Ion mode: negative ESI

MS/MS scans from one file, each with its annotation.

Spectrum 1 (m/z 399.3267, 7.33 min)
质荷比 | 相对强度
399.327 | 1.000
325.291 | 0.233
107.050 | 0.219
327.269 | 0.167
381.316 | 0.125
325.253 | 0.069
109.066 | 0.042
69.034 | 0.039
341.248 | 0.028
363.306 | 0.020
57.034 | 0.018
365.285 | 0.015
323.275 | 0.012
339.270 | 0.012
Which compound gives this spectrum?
The ion is C27H43O2-. Likely class: Steroids and steroid derivatives.
Peaks:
  399.327 = precursor
  381.316 = C27H41O- (loss of H2O)
  365.285 = C26H37O- (loss of CH6O)
  363.306 = C27H39- (loss of 2 H2O)
  341.248 = C23H33O2- (loss of C4H10)
  339.270 = C24H35O- (loss of C3H8O)
  327.269 = C23H35O- (loss of C4H8O)
  325.291 = C24H37- (loss of C3H6O2)
  323.275 = C24H35- (loss of C3H8O2)
  109.066 = C7H9O-
  107.050 = C7H7O-
  69.034 = C4H5O-
  57.034 = C3H5O-

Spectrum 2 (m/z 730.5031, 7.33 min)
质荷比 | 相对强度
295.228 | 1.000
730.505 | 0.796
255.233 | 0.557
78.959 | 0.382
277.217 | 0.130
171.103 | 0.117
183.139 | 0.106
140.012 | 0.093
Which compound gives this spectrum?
Lipid PE 34:2;O (C39H74NO9P, [M-H]-); chains and positions are not fixed.
Peaks:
  730.505 = precursor
  295.228 = C18H31O3-
  277.217 = C18H29O2-
  255.233 = C16H31O2-
  183.139 = C11H19O2-
  171.103 = C9H15O3-
  140.012 = C2H7NO4P-
  78.959 = O3P-

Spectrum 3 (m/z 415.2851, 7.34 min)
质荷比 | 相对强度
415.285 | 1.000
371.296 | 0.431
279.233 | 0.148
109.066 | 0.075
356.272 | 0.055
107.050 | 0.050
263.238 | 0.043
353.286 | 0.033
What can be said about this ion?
The ion is C26H39O4-.
Peaks:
  415.285 = precursor
  371.296 = C25H39O2- (loss of CO2)
  356.272 = C24H36O2-•
  353.286 = C25H37O- (loss of CH2O3)
  279.233 = C18H31O2- (loss of C8H8O2)
  263.238 = C18H31O- (loss of C8H8O3)
  109.066 = C7H9O-
  107.050 = C7H7O-

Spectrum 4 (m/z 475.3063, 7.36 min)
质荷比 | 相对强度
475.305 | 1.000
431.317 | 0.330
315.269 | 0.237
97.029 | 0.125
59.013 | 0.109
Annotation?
The ion is C28H43O6-.
Peaks:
  475.305 = precursor
  431.317 = C27H43O4- (loss of CO2)
  315.269 = C22H35O- (loss of C6H8O5)
  97.029 = C5H5O2-
  59.013 = C2H3O2-

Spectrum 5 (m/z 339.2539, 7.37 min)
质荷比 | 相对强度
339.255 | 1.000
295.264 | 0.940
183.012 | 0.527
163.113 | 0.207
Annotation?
The ion is C20H35O4-.
Peaks:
  339.255 = precursor
  295.264 = C19H35O2- (loss of CO2)
  163.113 = C11H15O- (loss of C9H20O3)

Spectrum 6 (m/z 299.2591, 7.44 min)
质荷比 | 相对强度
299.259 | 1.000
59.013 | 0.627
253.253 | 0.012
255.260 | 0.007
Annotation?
The ion is C18H35O3-.
Peaks:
  299.259 = precursor
  59.013 = C2H3O2-

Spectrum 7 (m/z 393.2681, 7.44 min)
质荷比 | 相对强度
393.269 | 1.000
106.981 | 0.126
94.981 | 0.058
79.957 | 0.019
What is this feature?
C20H41O5S-; most likely C20H42O5S as [M-H]-. No structure assigned.
Ranked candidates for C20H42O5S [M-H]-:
  2-(2-hexadecoxyethoxy)ethanesulfonic acid, CCCCCCCCCCCCCCCCOCCOCCS(=O)(=O)O, p=18%
  not listed, p=82%
Peaks:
  393.269 = precursor
  106.981 = C2H3O3S-
  94.981 = CH3O3S-

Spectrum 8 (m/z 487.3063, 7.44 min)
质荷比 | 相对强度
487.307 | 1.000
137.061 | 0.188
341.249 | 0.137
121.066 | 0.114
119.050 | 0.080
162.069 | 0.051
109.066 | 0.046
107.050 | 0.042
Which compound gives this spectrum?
The ion is C29H43O6-.
Peaks:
  487.307 = precursor
  341.249 = C23H33O2- (loss of C6H10O4)
  162.069 = C10H10O2-•
  137.061 = C8H9O2-
  121.066 = C8H9O-
  119.050 = C8H7O-
  109.066 = C7H9O-
  107.050 = C7H7O-

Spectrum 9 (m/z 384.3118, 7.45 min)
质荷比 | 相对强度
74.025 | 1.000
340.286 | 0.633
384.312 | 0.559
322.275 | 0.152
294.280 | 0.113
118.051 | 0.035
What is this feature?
The ion is C22H42NO4-.
Peaks:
  384.312 = precursor
  340.286 = C20H38NO3- (loss of C2H4O)
  322.275 = C20H36NO2- (loss of C2H6O2)
  294.280 = C19H36NO- (loss of C3H6O3)
  74.025 = C2H4NO2-

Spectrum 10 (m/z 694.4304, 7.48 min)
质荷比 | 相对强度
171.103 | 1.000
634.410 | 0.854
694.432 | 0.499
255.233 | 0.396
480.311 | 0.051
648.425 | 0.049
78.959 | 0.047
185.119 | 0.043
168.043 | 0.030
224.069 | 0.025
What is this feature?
The ion is C34H65NO11P-. Likely class: Glycerophospholipids.
Peaks:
  694.432 = precursor
  648.425 = C33H63NO9P- (loss of CH2O2)
  634.410 = C32H61NO9P- (loss of C2H4O2)
  480.311 = C23H47NO7P-
  255.233 = C16H31O2-
  185.119 = C10H17O3-
  171.103 = C9H15O3-
  78.959 = O3P-

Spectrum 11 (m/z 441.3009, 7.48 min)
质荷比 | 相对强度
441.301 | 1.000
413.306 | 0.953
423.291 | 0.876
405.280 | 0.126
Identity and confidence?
C28H41O4-; most likely C28H42O4 as [M-H]-. No structure assigned. Likely class: Steroids and steroid derivatives.
Ranked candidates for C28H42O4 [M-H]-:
  CC(C)C(C)C=CC(C)C1CC(=O)C2=C3C(O)C4OC45CC(O)CCC5(C)C3CCC21C, p=17%
  CC(C)C(C)C=CC(C)C1CC2OC23C2=CC(=O)C4(O)CC(O)CCC4(C)C2CCC13C, p=10%
  not listed, p=73%
Peaks:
  441.301 = precursor
  423.291 = C28H39O3- (loss of H2O)
  413.306 = C27H41O3- (loss of CO)
  405.280 = C28H37O2- (loss of 2 H2O)

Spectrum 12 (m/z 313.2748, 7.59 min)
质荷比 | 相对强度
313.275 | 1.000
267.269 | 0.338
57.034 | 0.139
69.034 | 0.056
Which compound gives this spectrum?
The ion is C19H37O3-.
Peaks:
  313.275 = precursor
  267.269 = C18H35O- (loss of CH2O2)
  69.034 = C4H5O-
  57.034 = C3H5O-
